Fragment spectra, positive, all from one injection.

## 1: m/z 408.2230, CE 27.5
strong (>30%): 229.1435 [C12H21O4+] 147.1169 [C11H15+] 165.1277 [C11H17O+] 81.0706 [C6H9+]
medium (5-30%): 123.1172 [C9H15+] 105.0704 [C8H9+] 119.0860 [C9H11+] 121.1016 [C9H13+] 85.0291 [C4H5O2+] 183.1382 [C11H19O2+] 69.0882 91.0549 [C7H7+] 67.0551 [C5H7+] 95.0860 [C7H11+] 107.0861 [C8H11+] 211.1333 [C12H19O3+] 79.0551 [C6H7+] 55.0551 [C4H7+]
Which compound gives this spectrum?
Likely formula C18H30O9 ([M+NH4]+, ion C18H34NO9+).

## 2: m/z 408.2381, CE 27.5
strong (>30%): 151.0755 [C9H11O2+]
medium (5-30%): 340.1673 [C21H24O4+•] 177.0914 [C11H13O2+] 165.0906 [C10H13O2+] 355.1906 [C22H27O4+ loss of 2 H2O + NH3] 136.0520
weak (<5%): 107.0495 [C7H7O+] 152.0785 108.0574
Best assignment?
Likely formula C22H30O6 ([M+NH4]+, ion C22H34NO6+). Likely class: Dibenzylbutane lignans.
Ranked candidates for C22H30O6 [M+NH4]+: 2,3-bis[(3,4-dimethoxyphenyl)methyl]butane-1,4-diol, COc1ccc(CC(CO)C(CO)Cc2ccc(OC)c(OC)c2)cc1OC, p=52%; not listed, p=48%

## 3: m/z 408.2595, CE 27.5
strong (>30%): 133.1014 [C10H13+] 120.0814 81.0706 [C6H9+] 109.1016 [C8H13+] 86.0971 193.1593 [C13H21O+] 175.1487 [C13H19+] 211.1701 [C13H23O2+] 136.0758 119.0857 [C9H11+] 69.0706 [C5H9+] 93.0705 [C7H9+] 99.0447 [C5H7O2+] 177.1646 [C13H21+] 105.0706 [C8H9+] 95.0862 [C7H11+] 249.1603 121.0654 [C8H9O+]
Best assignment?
Ion formula C19H38NO8+; adduct and structure open.

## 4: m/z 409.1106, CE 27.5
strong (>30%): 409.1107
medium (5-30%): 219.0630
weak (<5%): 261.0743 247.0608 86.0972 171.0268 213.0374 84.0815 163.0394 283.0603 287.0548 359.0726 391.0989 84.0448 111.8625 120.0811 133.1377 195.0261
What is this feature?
Unknown.

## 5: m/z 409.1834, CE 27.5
strong (>30%): 409.1837 [precursor]
weak (<5%): 247.1312 [C13H20NaO3+] 257.0440 229.0502 133.0649 [C9H9O+] 203.0532 [C6H12NaO6+] 287.0538
What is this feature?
Likely formula C19H30O8 ([M+Na]+, ion C19H30NaO8+).

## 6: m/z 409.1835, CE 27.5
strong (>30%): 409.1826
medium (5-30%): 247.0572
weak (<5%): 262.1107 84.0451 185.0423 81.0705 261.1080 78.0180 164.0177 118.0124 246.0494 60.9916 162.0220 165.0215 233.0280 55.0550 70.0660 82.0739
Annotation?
No confident match or formula.

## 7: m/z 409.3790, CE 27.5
strong (>30%): 154.1227 [C9H16NO+] 171.1493 [C9H19N2O+]
medium (5-30%): 56.0504 [C3H6N+] 109.1016 [C8H13+] 69.0707 [C5H9+] 67.0550 [C5H7+] 95.0861 [C7H11+]
weak (<5%): 91.0549 [C7H7+] 119.0858 137.0963 155.1262 93.0704 136.1122
What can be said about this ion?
Likely formula C25H48N2O2 ([M+H]+, ion C25H49N2O2+).

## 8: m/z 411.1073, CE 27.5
strong (>30%): 231.0654 [C13H11O4+] 147.0442 [C9H7O2+]
medium (5-30%): 139.0391 [C7H7O3+] 157.0650 [C11H9O+] 283.0600 [C16H11O5+] 203.0706 [C12H11O3+] 111.0444 [C6H7O2+] 119.0495 [C8H7O+] 68.9980 [C3HO2+] 137.0234 [C7H5O3+] 185.0599 [C12H9O2+] 171.0441 [C11H7O2+] 232.0685
weak (<5%): 181.0499 [C9H9O4+] 213.0547 [C13H9O3+] 121.0653 [C8H9O+] 163.0392 [C9H7O3+] 91.0548
Which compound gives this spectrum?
Ion formula C22H19O8+; adduct and structure open.

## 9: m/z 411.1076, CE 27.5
strong (>30%): 247.0603 [C13H11O5+] 163.0392 [C9H7O3+] 123.0444 [C7H7O2+]
medium (5-30%): 299.0548 [C16H11O6+] 201.0553 [C12H9O3+] 147.0443 [C9H7O2+] 165.0547 [C9H9O3+] 95.0497 [C6H7O+] 68.9980 [C3HO2+] 351.0872 [C20H15O6+ loss of C2H4O2] 155.0491 [C11H7O+] 219.0654 [C12H11O4+] 248.0641
weak (<5%): 135.0441 [C8H7O2+] 173.0601 [C11H9O2+] 183.0448 [C12H7O2+] 187.0390 [C11H7O3+] 145.0285 [C9H5O2+]
Best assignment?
Ion formula C22H19O8+; adduct and structure open.

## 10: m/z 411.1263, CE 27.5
strong (>30%): 411.1266 [precursor] 249.0736 [C11H14NaO5+]
medium (5-30%): 259.0601 [C14H11O5+]
weak (<5%): 123.0445 [C7H7O2+] 381.1170 [C16H22NaO9+ loss of CH2O] 163.0388 [C9H7O3+] 185.0422 [C6H10NaO5+] 81.0455 250.0775 99.0558 273.0753 265.0679 147.0444
What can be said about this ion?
Likely formula C17H24O10 ([M+Na]+, ion C17H24NaO10+).
Ranked candidates for C17H24O10 [M+Na]+: COc1cc(C2OC2CO)cc(OC)c1OC1OC(CO)C(O)C(O)C1O, p=5%; Geniposide, COC(=O)C1=COC(OC2OC(CO)C(O)C(O)C2O)C2C(CO)=CCC12, p=5%; Verbenalin, COC(=O)C1=COC(OC2OC(CO)C(O)C(O)C2O)C2C(C)CC(=O)C12, p=4%; COc1cc(C2OC3C(OC2CO)OC(CO)C(O)C3O)cc(OC)c1O, p=3%; not listed, p=83%

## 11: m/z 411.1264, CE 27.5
strong (>30%): 411.1266 [precursor]
medium (5-30%): 249.0735 [C11H14NaO5+]
weak (<5%): 189.0526 [C9H10NaO3+] 185.0425 [C6H10NaO5+] 248.0655 [C11H13NaO5+•] 123.0441 [C7H7O2+] 259.0599 [C14H11O5+] 381.1173 [C16H22NaO9+ loss of CH2O] 163.0391 [C9H7O3+] 207.0649 [C11H11O4+] 161.0595 [C10H9O2+] 267.0843 [C11H16NaO6+]
Which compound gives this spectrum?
Likely formula C17H24O10 ([M+Na]+, ion C17H24NaO10+).
Ranked candidates for C17H24O10 [M+Na]+: COc1cc(C2OC2CO)cc(OC)c1OC1OC(CO)C(O)C(O)C1O, p=30%; COc1cc(CCC(=O)O)cc(OC)c1OC1OC(CO)C(O)C(O)C1O (in silico), p=3%; not listed, p=67%

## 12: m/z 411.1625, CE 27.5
strong (>30%): 249.1098 [C12H18NaO4+] 411.1623 [precursor]
medium (5-30%): 250.1133
weak (<5%): 185.0421 [C6H10NaO5+]
Which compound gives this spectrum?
Ion formula C18H28NaO9+; adduct and structure open.

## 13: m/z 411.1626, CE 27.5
strong (>30%): 249.1099 [C12H18NaO4+] 411.1621 [precursor]
medium (5-30%): 250.1131
Annotation?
Ion formula C18H28NaO9+; adduct and structure open.

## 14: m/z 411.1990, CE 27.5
strong (>30%): 411.1989 [precursor]
medium (5-30%): 353.1572 [C16H26NaO7+ loss of C3H6O]
weak (<5%): 203.0529 [C6H12NaO6+] 231.1357 [C13H20NaO2+] 124.0395 393.1891 [C19H30NaO7+ loss of H2O] 249.1453 184.0740 354.1596 69.0343 [C4H5O+]
Which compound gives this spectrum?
Likely formula C19H32O8 ([M+Na]+, ion C19H32NaO8+).
Ranked candidates for C19H32O8 [M+Na]+: CC(=O)CC(O)C1=C(C)CC(OC2OC(CO)C(O)C(O)C2O)CC1(C)C (in silico), p=6%; CC(=O)CCC1=C(C)C(OC2OC(CO)C(O)C(O)C2O)C(O)CC1(C)C, p=3%; Rehmaionoside C, CC(=O)C=CC1(O)C(C)(C)CCCC1(C)OC1OC(CO)C(O)C(O)C1O, p=3%; not listed, p=88%

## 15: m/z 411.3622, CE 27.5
strong (>30%): 411.3622 [precursor] 95.0861 [C7H11+] 81.0705 [C6H9+] 393.3509 105.0705 [C8H9+] 145.1013 [C11H13+] 69.0707 [C5H9+] 157.1014 [C12H13+]
medium (5-30%): 67.0550 [C5H7+] 159.1169 [C12H15+] 175.1118 [C12H15O+] 93.0703 [C7H9+] 119.0860 [C9H11+] 109.1013 [C8H13+] 147.1171 [C11H15+] 107.0860 [C8H11+] 133.1012 [C10H13+] 91.0547 [C7H7+]
Best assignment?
Ion formula C29H47O+; adduct and structure open.

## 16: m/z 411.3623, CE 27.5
strong (>30%): 393.3521 [C29H45+ loss of H2O] 411.3631 [precursor] 105.0704 [C8H9+] 95.0862 [C7H11+] 81.0707 [C6H9+] 145.1012 [C11H13+] 79.0550 [C6H7+] 159.1174 [C12H15+] 133.1013 [C10H13+] 119.0860 [C9H11+] 109.1016 [C8H13+] 107.0859 [C8H11+] 91.0548 [C7H7+] 69.0707 [C5H9+] 185.1326 [C14H17+]
medium (5-30%): 157.1020 [C12H13+] 67.0552 [C5H7+] 93.0708 [C7H9+]
What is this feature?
Ion formula C29H47O+; adduct and structure open. Likely class: Steroids and steroid derivatives.

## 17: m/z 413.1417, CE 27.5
strong (>30%): 136.0619 [C5H6N5+ protonated adenine] 162.0412 [C6H4N5O+] 281.0994 [C10H13N6O4+ (piece *n1cnc2c(NC(=O)NC(C(=O)O)C(C)O)ncnc21)]
medium (5-30%): 120.0658 [C4H10NO3+ (piece *NC(C(=O)O)C(C)O)]
Annotation?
[M+H]+ of N6-Threonylcarbamoyladenosine (C15H20N6O8); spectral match. CC(O)C(NC(=O)Nc1ncnc2c1ncn2C1OC(CO)C(O)C1O)C(=O)O.

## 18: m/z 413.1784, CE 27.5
strong (>30%): 251.1255 [C12H20NaO4+] 413.1773 [precursor]
medium (5-30%): 185.0421 [C6H10NaO5+] 252.1286
Which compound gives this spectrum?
Likely formula C18H30O9 ([M+Na]+, ion C18H30NaO9+).

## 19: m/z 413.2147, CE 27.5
strong (>30%): 413.2148 [precursor]
medium (5-30%): 233.1516 [C13H22NaO2+]
weak (<5%): 203.0528 [C6H12NaO6+] 251.1617 [C13H24NaO3+] 223.0062 69.9641 177.0548 [C10H9O3+] 121.0653 [C8H9O+] 91.0550 [C7H7+] 81.0705 [C6H9+] 105.0703 [C8H9+] 353.0639 97.0292 [C5H5O2+] 114.0917 131.0854 [C10H11+] 372.0524 85.0295 [C4H5O2+] 121.0302
What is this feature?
Ion formula C19H34NaO8+; adduct and structure open.

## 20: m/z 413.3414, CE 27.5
strong (>30%): 69.0707 [C5H9+] 413.3415 [precursor] 83.0862 [C6H11+] 271.2059 [C19H27O+]
medium (5-30%): 135.1170 [C10H15+] 97.0655 [C6H9O+] 125.1327 [C9H17+] 55.0551 [C4H7+] 95.0862 [C7H11+] 57.0708 [C4H9+] 81.0705 [C6H9+] 395.3314 [C28H43O+ loss of H2O] 107.0861 [C8H11+] 143.1432 [C9H19O+] 93.0704 [C7H9+] 105.0702 [C8H9+] 253.1945 [C19H25+] 173.0959 [C12H13O+]
Identity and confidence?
Likely formula C28H44O2 ([M+H]+, ion C28H45O2+).

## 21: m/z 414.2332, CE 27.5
strong (>30%): 85.0291 [C4H5O2+] 69.0343 [C4H5O+] 133.0497 [C5H9O4+] 97.0290 [C5H5O2+] 115.0393 [C5H7O3+] 145.0498 [C6H9O4+] 87.0447 [C4H7O2+] 377.0179 73.0292 [C3H5O2+]
medium (5-30%): 70.0659 57.0343 [C3H5O+] 127.0389 [C6H7O3+] 163.0602 [C6H11O5+] 138.0551 86.0971 396.0788 150.0763 [C5H12NO4+] 61.0292 [C2H5O2+]
What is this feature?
Ion formula C17H36NO10+; adduct and structure open.

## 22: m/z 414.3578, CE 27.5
strong (>30%): 104.0711 [C4H10NO2+]
medium (5-30%): 69.0707 [C5H9+] 83.0862 [C6H11+] 97.1018 [C7H13+] 55.0552 [C4H7+] 102.0555 [C4H8NO2+] 57.0708 [C4H9+] 111.1171 [C8H15+] 71.0863 [C5H11+] 293.2838 [C20H37O+] 396.3467 [C24H46NO3+ loss of H2O]
weak (<5%): 81.0706 [C6H9+] 85.1020 [C6H13+] 95.0860 275.2735
Annotation?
Ion formula C24H48NO4+; adduct and structure open.

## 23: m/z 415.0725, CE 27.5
strong (>30%): 355.0511 [C19H10F3N2S+ loss of C2H4O2] 373.0616 [C19H12F3N2OS+ loss of C2H2O] 245.0509 211.0089
medium (5-30%): 119.0192 185.0297 [C11H7NS+•] 247.0299 145.0347 153.0182 [C5H7F2OS+] 307.0298 263.0625 229.0193 131.0192 155.0190 161.0298 173.0299 157.0350 271.0307
What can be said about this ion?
Formula C21H13F3N2O2S ([M+H]+), rings plus double bonds: 15. No structure assigned.

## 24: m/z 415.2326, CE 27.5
strong (>30%): 253.1800 [C15H25O3+]
medium (5-30%): 167.0706 [C9H11O3+] 235.1694 [C15H23O2+] 181.0496 [C9H9O4+] 107.0495 [C7H7O+] 85.0291 [C4H5O2+] 147.1169 [C11H15+] 79.0551 [C6H7+] 121.1014 [C9H13+] 133.1013 [C10H13+] 175.1117 [C12H15O+] 105.0703 [C8H9+] 107.0862 [C8H11+] 254.1827 163.1117 [C11H15O+] 119.0859 [C9H11+] 189.1633 [C14H21+] 233.0814
Annotation?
Likely formula C21H34O8 ([M+H]+, ion C21H35O8+).

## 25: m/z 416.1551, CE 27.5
strong (>30%): 124.0395 [C6H6NO2+] 268.0816 [C12H14NO6+] 106.0292 [C6H4NO+]
medium (5-30%): 81.0342 [C5H5O+] 250.0711 [C12H12NO5+] 78.0345 [C5H4N+] 109.0288 [C6H5O2+] 113.0601 [C6H9O2+] 69.0343 [C4H5O+] 85.0291 [C4H5O2+]
weak (<5%): 127.0391 [C6H7O3+] 71.0500 [C4H7O+] 86.0970 [C5H12N+] 269.0851 97.0291 416.1547 [precursor] 286.0920
Identity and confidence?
Likely formula C18H25NO10 ([M+H]+, ion C18H26NO10+).

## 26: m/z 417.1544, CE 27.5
strong (>30%): 167.0704 [C9H11O3+] 181.0497 [C9H9O4+]
medium (5-30%): 417.1547 [precursor] 191.0704 [C11H11O3+] 173.0598 [C11H9O2+] 387.1437 [C21H23O7+ loss of CH2O] 145.0649 [C10H9O+] 233.0811 [C13H13O4+] 123.0444 [C7H7O2+] 117.0703 [C9H9+] 103.0548 [C8H7+]
weak (<5%): 163.0755 [C10H11O2+] 107.0497 [C7H7O+] 131.0494 [C9H7O+] 168.0740 205.0858 115.0546 148.0518
Annotation?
Ion formula C22H25O8+; adduct and structure open.
Ranked candidates for C22H26O9 [M+H-H2O]+: Ciwujiatone, COc1cc(C(=O)C2COC(c3cc(OC)c(O)c(OC)c3)C2CO)cc(OC)c1O, p=34%; not listed, p=66%

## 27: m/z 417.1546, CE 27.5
strong (>30%): 167.0705 [C9H11O3+]
medium (5-30%): 417.1552 [precursor] 181.0497 [C9H9O4+] 173.0600 [C11H9O2+] 387.1440 [C21H23O7+ loss of CH2O] 201.0548 [C12H9O3+] 145.0650 [C10H9O+] 123.0445 [C7H7O2+] 233.0810 [C13H13O4+] 117.0703 [C9H9+]
weak (<5%): 121.0652 [C8H9O+] 235.0967 205.0863 155.0605 69.0551 168.0739
What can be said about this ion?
Ion formula C22H25O8+; adduct and structure open.
Ranked candidates for C22H26O9 [M+H-H2O]+: Ciwujiatone, COc1cc(C(=O)C2COC(c3cc(OC)c(O)c(OC)c3)C2CO)cc(OC)c1O, p=34%; not listed, p=66%

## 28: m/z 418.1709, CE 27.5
strong (>30%): 91.0549 [C7H7+] 193.0861 [C11H13O3+]
medium (5-30%): 211.0968 [C11H15O4+] 137.0596 [C8H9O2+] 85.0290 [C4H5O2+]
weak (<5%): 97.0290 [C5H5O2+]
Best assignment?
Likely formula C18H24O10 ([M+NH4]+, ion C18H28NO10+). Likely class: Organooxygen compounds.

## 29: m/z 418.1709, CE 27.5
strong (>30%): 106.0656 [C7H8N+]
medium (5-30%): 238.1074 [C12H16NO4+] 118.0653 [C8H8N+]
What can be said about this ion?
Likely formula C18H27NO10 ([M+H]+, ion C18H28NO10+).

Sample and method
Source given for the study: Persicaria chinensis
MS platform: Q Exactive
Dataset: Reference metabolome of Persicaria chinensis, several tissues, redundant spectra removed
